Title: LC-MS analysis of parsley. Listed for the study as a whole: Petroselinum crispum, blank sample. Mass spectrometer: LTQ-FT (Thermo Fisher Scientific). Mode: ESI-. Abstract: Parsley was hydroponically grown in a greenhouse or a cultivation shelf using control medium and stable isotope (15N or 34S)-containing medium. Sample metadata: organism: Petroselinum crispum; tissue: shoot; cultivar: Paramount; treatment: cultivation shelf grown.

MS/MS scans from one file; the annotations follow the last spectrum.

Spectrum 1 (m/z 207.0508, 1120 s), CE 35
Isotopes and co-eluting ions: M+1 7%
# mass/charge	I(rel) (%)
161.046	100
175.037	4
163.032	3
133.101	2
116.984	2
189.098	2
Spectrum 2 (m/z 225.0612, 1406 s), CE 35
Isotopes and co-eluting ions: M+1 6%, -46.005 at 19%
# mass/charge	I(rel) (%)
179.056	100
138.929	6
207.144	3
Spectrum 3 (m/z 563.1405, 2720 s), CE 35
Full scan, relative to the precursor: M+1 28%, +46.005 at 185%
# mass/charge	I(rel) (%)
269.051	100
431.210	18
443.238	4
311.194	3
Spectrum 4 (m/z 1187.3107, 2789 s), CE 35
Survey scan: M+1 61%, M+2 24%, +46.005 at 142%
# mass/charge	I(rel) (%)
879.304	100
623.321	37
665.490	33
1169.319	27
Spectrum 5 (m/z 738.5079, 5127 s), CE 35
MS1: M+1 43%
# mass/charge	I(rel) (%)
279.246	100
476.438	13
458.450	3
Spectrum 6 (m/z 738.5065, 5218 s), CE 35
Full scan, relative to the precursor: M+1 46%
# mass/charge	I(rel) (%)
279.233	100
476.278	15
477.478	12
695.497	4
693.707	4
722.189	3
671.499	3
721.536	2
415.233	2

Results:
1 (207.0508): Composition C7H11O7-; not identified further.
Peak assignments: 161.046 C6H9O5-
2 (225.0612): Composition C7H13O8-; not identified further.
Peak assignments: 179.056 C6H11O6-
3 (563.1405): Likely formula C26H28O14 ([M-H]-, ion C26H27O14-).
Peak assignments: 269.051 C8H13O10-
Possible structures for C26H28O14 [M-H]- (probability): Apiin, O=c1cc(-c2ccc(O)cc2)oc2cc(OC3OC(CO)C(O)C(O)C3OC3OCC(O)(CO)C3O)cc(O)c12: 20% | other: 80%
4 (1187.3107): Composition C54H59O30-; not identified further.
5 (738.5079): Formula only (level 4): C41H74NO8P, [M-H]-.
6 (738.5065): Likely formula C41H74NO8P ([M-H]-, ion C41H73NO8P-). Likely class: Glycerophospholipids.
Peak assignments: 476.278 C23H43NO7P- | 279.233 C18H31O2-
